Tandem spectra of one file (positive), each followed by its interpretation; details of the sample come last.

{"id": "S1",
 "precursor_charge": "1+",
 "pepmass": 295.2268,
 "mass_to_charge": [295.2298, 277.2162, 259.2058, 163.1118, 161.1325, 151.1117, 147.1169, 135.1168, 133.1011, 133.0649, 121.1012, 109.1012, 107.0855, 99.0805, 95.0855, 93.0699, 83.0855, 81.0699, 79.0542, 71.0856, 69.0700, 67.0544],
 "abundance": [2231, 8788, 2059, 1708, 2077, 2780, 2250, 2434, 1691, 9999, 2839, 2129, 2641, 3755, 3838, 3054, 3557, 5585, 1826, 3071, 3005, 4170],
 "annotation": ["C18H31O3+ precursor", "C18H29O2+", "C18H27O+", "C11H15O+", "C12H17+", "C10H15O+", "C11H15+", "C10H15+", "C10H13+", "C9H9O+", "", "C8H13+", "C8H11+", "C6H11O+", "C7H11+", "C7H9+", "C6H11+", "C6H9+", "C6H7+", "C5H11+", "C5H9+", "C5H7+"]}
Assignment: The ion is C18H31O3+. Eluted at 5.7 min.

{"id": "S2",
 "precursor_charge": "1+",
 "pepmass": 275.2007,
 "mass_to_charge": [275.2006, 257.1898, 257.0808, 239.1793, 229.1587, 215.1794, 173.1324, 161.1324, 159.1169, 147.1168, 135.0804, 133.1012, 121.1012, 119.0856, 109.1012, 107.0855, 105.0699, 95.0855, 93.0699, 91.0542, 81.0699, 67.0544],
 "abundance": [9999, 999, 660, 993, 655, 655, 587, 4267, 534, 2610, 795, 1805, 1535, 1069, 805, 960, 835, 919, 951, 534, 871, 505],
 "annotation": ["C18H27O2+ precursor", "C18H25O+", "", "C18H23+", "C16H21O+", "C16H23+", "C13H17+", "C12H17+", "C12H15+", "C11H15+", "C9H11O+", "C10H13+", "", "C9H11+", "C8H13+", "C8H11+", "C8H9+", "C7H11+", "C7H9+", "C7H7+", "C6H9+", "C5H7+"]}
Assignment: The ion is C18H27O2+. Class: Fatty Acyls. Eluted at 5.7 min.

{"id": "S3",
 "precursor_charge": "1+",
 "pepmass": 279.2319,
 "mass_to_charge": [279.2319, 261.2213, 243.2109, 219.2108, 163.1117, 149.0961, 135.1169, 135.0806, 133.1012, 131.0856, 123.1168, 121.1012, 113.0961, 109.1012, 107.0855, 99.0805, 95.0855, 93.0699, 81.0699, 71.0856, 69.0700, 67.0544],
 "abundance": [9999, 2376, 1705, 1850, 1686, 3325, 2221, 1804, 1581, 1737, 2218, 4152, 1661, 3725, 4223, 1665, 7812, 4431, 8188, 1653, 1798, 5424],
 "annotation": ["C18H31O2+ precursor", "C18H29O+", "C18H27+", "C16H27+", "C11H15O+", "C10H13O+", "C10H15+", "C9H11O+", "C10H13+", "C10H11+", "C9H15+", "", "C7H13O+", "C8H13+", "C8H11+", "C6H11O+", "C7H11+", "C7H9+", "C6H9+", "C5H11+", "C5H9+", "C5H7+"]}
Assignment: The ion is C18H31O2+. Class: Fatty Acyls. Eluted at 5.7 min.

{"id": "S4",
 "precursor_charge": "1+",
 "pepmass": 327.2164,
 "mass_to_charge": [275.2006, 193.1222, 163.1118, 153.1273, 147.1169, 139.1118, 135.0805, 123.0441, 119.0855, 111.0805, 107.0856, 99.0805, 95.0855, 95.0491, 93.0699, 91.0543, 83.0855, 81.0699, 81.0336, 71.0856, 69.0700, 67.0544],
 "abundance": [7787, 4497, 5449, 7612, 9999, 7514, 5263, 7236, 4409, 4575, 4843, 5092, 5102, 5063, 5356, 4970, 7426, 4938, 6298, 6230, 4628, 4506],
 "annotation": ["", "C12H17O2+", "C11H15O+", "C10H17O+", "C11H15+", "C9H15O+", "C9H11O+", "C7H7O2+", "C9H11+", "C7H11O+", "C8H11+", "C6H11O+", "C7H11+", "C6H7O+", "C7H9+", "C7H7+", "C6H11+", "C6H9+", "C5H5O+", "C5H11+", "C5H9+", "C5H7+"]}
Assignment: C18H31O5+; most likely C18H30O5 as [M+H]+. No structure assigned. Eluted at 5.7 min.

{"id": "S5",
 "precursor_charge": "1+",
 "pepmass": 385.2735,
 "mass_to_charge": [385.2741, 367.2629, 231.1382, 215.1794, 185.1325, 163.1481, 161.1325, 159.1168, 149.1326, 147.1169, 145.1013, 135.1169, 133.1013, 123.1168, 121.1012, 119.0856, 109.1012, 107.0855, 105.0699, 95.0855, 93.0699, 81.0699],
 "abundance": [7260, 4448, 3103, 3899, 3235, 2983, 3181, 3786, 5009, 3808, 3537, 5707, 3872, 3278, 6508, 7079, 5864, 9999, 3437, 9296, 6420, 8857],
 "annotation": ["C25H37O3+ precursor", "C25H35O2+", "C15H19O2+", "C16H23+", "C14H17+", "C12H19+", "C12H17+", "C12H15+", "C11H17+", "C11H15+", "C11H13+", "C10H15+", "C10H13+", "C9H15+", "", "C9H11+", "C8H13+", "C8H11+", "C8H9+", "C7H11+", "C7H9+", "C6H9+"]}
Assignment: [M+H-H2O]+, C25H38O4, CC1=CCC2(C)C(=O)C(O)=C(C(C)CO)C2CC=C(C)C(O)CCC(C)=CCC1, terpestacin [level 2] Isomers are not excluded. Class: Organooxygen compounds. Eluted at 5.7 min.

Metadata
Organism: Alternaria
MS platform: Q Exactive
This injection: time: 3 weeks; extract: ethyl acetate; material: fungal culture extract; method: C18 reverse phase, positive ESI, Q Exactive
Study: Chemical and Genetic Fungal Diversity
Repository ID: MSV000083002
